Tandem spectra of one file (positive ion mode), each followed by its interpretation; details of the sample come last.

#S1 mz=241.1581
major [25-100%]	241.158 [C17H21O+ precursor]; 121.065 [C8H9O+]; 145.065 [C10H9O+ (loss of C7H12)]; 133.101 [C10H13+]
minor [0-25%]	147.080 [C10H11O+ (loss of C7H10)]; 107.085 [C8H11+]; 95.085 [C7H11+]; 159.080 [C11H11O+ (loss of C6H10)]; 185.096 [C13H13O+ (loss of C4H8)]; 133.065 [C9H9O+]; 171.080 [C12H11O+ (loss of C5H10)]; 213.127 [C15H17O+ (loss of C2H4)]; 81.070 [C6H9+]; 199.111 [C14H15O+ (loss of C3H6)]; 91.054 [C7H7+]; 109.101 [C8H13+]; 105.070 [C8H9+]; 119.085 [C9H11+]; 161.096 [C11H13O+ (loss of C6H8)]; 93.070 [C7H9+]; 107.049 [C7H7O+]; 121.101 [C9H13+]
-> Ion formula C17H21O+; adduct and structure open. Retention 584 s.

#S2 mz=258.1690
major [25-100%]	258.170 [C13H24NO4+ precursor]; 85.028 [C4H5O2+]; 199.096 [C10H15O4+ (loss of C3H9N)]
minor [0-25%]	97.065 [C6H9O+]; 60.081 [C3H10N+]; 115.075 [C6H11O2+]; 213.102; 241.097
-> Lipid: CAR 6:1 (C13H23NO4, [M+H]+). Retention 573 s.

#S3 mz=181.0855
major [25-100%]	121.101; 135.080 [C9H11O+ (loss of CH2O2)]; 181.086 [C10H13O3+ precursor]; 121.065 [C8H9O+ (loss of C2H4O2)]; 163.075 [C10H11O2+ (loss of H2O)]; 163.111; 93.070 [C7H9+ (loss of C3H4O3)]; 153.102; 107.085 [C8H11+ (loss of C2H2O3)]
minor [0-25%]	135.116; 166.077; 117.070 [C9H9+ (loss of CH2O2 + H2O)]; 95.049 [C6H7O+ (loss of C4H6O2)]; 81.033 [C5H5O+]; 153.090 [C9H13O2+ (loss of CO)]; 119.085 [C9H11+ (loss of CH2O3)]; 91.054 [C7H7+ (loss of C3H6O3)]; 79.054 [C6H7+]; 109.065 [C7H9O+ (loss of C3H4O2)]; 81.070 [C6H9+]; 165.069; 85.028 [C4H5O2+ (loss of C6H8O)]
-> Ion C10H13O3+; neutral C10H12O3, RDBE 5; structure open. Retention 574 s.

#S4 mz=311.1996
major [25-100%]	311.200 [C21H27O2+ precursor]; 293.189 [C21H25O+ (loss of H2O)]; 81.070 [C6H9+]
minor [0-25%]	251.179 [C19H23+ (loss of C2H4O2)]; 252.187 [C19H24+•]; 275.179 [C21H23+ (loss of 2 H2O)]; 225.163 [C17H21+ (loss of C4H6O2)]; 249.163 [C19H21+ (loss of C2H6O2)]; 157.101 [C12H13+]; 265.194 [C20H25+ (loss of CH2O2)]; 147.117 [C11H15+]; 183.116 [C14H15+]; 245.153 [C16H21O2+ (loss of C5H6)]; 145.101 [C11H13+]; 223.148 [C17H19+ (loss of C4H8O2)]; 209.132 [C16H17+]; 105.070 [C8H9+]; 237.163 [C18H21+ (loss of C3H6O2)]; 131.085 [C10H11+]; 283.205 [C20H27O+ (loss of CO)]; 281.189 [C20H25O+ (loss of CH2O)]; 269.189 [C19H25O+ (loss of C2H2O)]
-> Ion formula C21H27O2+; adduct and structure open. Likely class: Steroids and steroid derivatives. Retention 572 s.
Candidates for C21H30O4 [M+H-2H2O]+, with the chance of each: CC(=O)C1(O)CCC2C3C(O)CC4=CC(O)C=CC4(C)C3CCC21C, p=0.05; CC1=C(C=CC2=CCCC3(C)C2CCC3(O)C(=O)CO)CC(O)CC1, p=0.05; CC12CCC=CC1=CCC1C2C(O)CC2(C)C1CCC2(O)C(=O)CO, p=0.05; something else, p=0.85

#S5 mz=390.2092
major [25-100%]	269.189 [C19H25O+]; 251.179 [C19H23+]; 159.117 [C12H15+]
minor [0-25%]	225.163 [C17H21+]; 241.194 [C18H25+]; 173.132 [C13H17+]; 97.065 [C6H9O+]; 107.085 [C8H11+]; 122.027 [C3H8NO2S+]; 187.111 [C13H15O+]; 211.148 [C16H19+]; 155.085 [C12H11+]; 95.085 [C7H11+]; 81.070 [C6H9+]; 145.101 [C11H13+]; 157.101 [C12H13+]; 233.153 [C15H21O2+]; 213.127 [C15H17O+]; 175.111 [C12H15O+]; 171.117 [C13H15+]; 131.085 [C10H11+]; 133.101 [C10H13+]
-> Tentative composition C22H32NO3S+. Retention 579 s.

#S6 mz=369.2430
major [25-100%]	369.242 [C24H33O3+ precursor]; 351.231 [C24H31O2+ (loss of H2O)]
minor [0-25%]	333.221 [C24H29O+ (loss of 2 H2O)]; 177.054 [C10H9O3+]; 339.231 [C23H31O2+ (loss of CH2O)]; 147.116 [C11H15+]; 315.208; 181.122 [C11H17O2+]; 223.148 [C17H19+]; 119.086 [C9H11+]; 81.070 [C6H9+]; 209.133 [C16H17+]; 121.101 [C9H13+]; 95.085 [C7H11+]; 195.117 [C15H15+]; 93.070 [C7H9+]; 227.142 [C16H19O+]; 251.179 [C19H23+]; 161.095 [C11H13O+]; 133.101 [C10H13+]; 149.096 [C10H13O+]; 163.111 [C11H15O+]
-> Ion formula C24H33O3+; adduct and structure open. Retention 578 s.

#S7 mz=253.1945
major [25-100%]	253.195 [C19H25+ precursor]; 157.101 [C12H13+ (loss of C7H12)]; 109.101 [C8H13+]; 147.117 [C11H15+]
minor [0-25%]	133.101 [C10H13+]; 81.070 [C6H9+]; 121.101 [C9H13+]; 173.132 [C13H17+ (loss of C6H8)]; 145.101 [C11H13+]; 159.117 [C12H15+ (loss of C7H10)]; 143.085 [C11H11+]; 67.054 [C5H7+]; 105.070 [C8H9+]; 107.085 [C8H11+]; 171.116 [C13H15+ (loss of C6H10)]; 131.085 [C10H11+]; 95.085 [C7H11+]; 185.132 [C14H17+ (loss of C5H8)]; 135.117 [C10H15+]; 197.132 [C15H17+ (loss of C4H8)]; 119.085 [C9H11+]; 93.070 [C7H9+]
-> Ion formula C19H25+; adduct and structure open. Retention 583 s.

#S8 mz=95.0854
major [25-100%]	95.085 [C7H11+ precursor]; 67.054 [C5H7+ (loss of C2H4)]
minor [0-25%]	55.055 [C4H7+ (loss of C3H4)]; 93.070; 65.039 [C5H5+ (loss of C2H6)]; 53.039 [C4H5+ (loss of C3H6)]
-> Ion formula C7H11+; adduct and structure open. Retention 570 s.

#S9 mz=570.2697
major [25-100%]	148.004 [C2H7NNaO3S+]; 516.239; 427.245; 552.258 [C26H43NNaO8S+ (loss of H2O)]; 445.256 [C24H38NaO6+]; 570.267 [C26H45NNaO9S+ precursor]; 534.249; 498.226; 480.218
minor [0-25%]	391.224; 204.086 [C8H14NO5+]; 409.233; 464.207 [C22H35NNaO6S+]; 138.055 [C7H8NO2+]; 373.212; 126.055 [C6H8NO2+]; 186.076 [C8H12NO4+]; 168.065 [C8H10NO3+]; 441.191 [C20H34NaO7S+]; 130.050 [C5H8NO3+]; 490.225; 109.065 [C7H9O+]
-> C26H45NNaO9S+; most likely C26H45NO9S as [M+Na]+. No structure assigned. Likely class: Steroids and steroid derivatives. Retention 584 s.

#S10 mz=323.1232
major [25-100%]	120.081 [C8H10N+]; 166.086 [C9H12NO2+]
minor [0-25%]	237.147; 158.045 [C6H8NO4+]; 235.109; 70.029 [C3H4NO+]; 127.112 [C8H15O+]; 88.039 [C3H6NO2+]; 71.049 [C4H7O+]; 281.113 [C13H17N2O5+ (loss of C2H2O)]; 155.107 [C9H15O2+]; 305.175; 259.107 [C14H15N2O3+ (loss of CH2O2 + H2O)]; 287.163; 109.101 [C8H13+]; 269.153; 130.050 [C5H8NO3+]; 305.211; 165.127 [C11H17O+]; 95.085 [C7H11+]; 287.199; 163.111 [C11H15O+]
-> C15H19N2O6+; most likely C15H18N2O6 as [M+H]+. No structure assigned. Likely class: Carboxylic acids and derivatives. Retention 584 s.
Candidates for C15H18N2O6 [M+H]+, with the chance of each: CC(=O)NC(CC(=O)O)C(=O)NC(Cc1ccccc1)C(=O)O (in silico), p=0.15; CC(=O)NC(Cc1ccccc1)C(=O)NC(CC(=O)O)C(=O)O, p=0.03; something else, p=0.82

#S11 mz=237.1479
major [25-100%]	237.147 [C14H21O3+ precursor]; 219.138 [C14H19O2+ (loss of H2O)]; 135.080 [C9H11O+]; 121.065 [C8H9O+]; 83.049 [C5H7O+]; 173.132 [C13H17+ (loss of CH2O2 + H2O)]; 121.101 [C9H13+]; 159.117 [C12H15+ (loss of C2H6O3)]; 85.028 [C4H5O2+]; 151.111 [C10H15O+ (loss of C4H6O2)]; 93.069 [C7H9+]; 131.085 [C10H11+]; 201.128 [C14H17O+ (loss of 2 H2O)]; 219.174; 95.085 [C7H11+]; 195.116; 191.143 [C13H19O+ (loss of CH2O2)]; 105.070 [C8H9+]; 107.086 [C8H11+]
minor [0-25%]	145.101 [C11H13+ (loss of C3H8O3)]; 219.102; 133.101 [C10H13+]
-> Level 4: C14H20O3 | [M+H]+. Retention 578 s.

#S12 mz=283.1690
major [25-100%]	283.170 [C19H23O2+ precursor]; 185.132 [C14H17+ (loss of C5H6O2)]
minor [0-25%]	119.049 [C8H7O+]; 265.159 [C19H21O+ (loss of H2O)]; 265.196; 157.101 [C12H13+]; 159.116 [C12H15+]; 81.070 [C6H9+]; 105.070 [C8H9+]; 237.164 [C18H21+ (loss of CH2O2)]; 97.065 [C6H9O+]; 195.117 [C15H15+ (loss of C4H8O2)]; 223.149 [C17H19+ (loss of C2H4O2)]; 169.101 [C13H13+]; 121.065 [C8H9O+]
-> Ion formula C19H23O2+; adduct and structure open. Retention 582 s.

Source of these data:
Species: Homo sapiens
Material: meconium
Method: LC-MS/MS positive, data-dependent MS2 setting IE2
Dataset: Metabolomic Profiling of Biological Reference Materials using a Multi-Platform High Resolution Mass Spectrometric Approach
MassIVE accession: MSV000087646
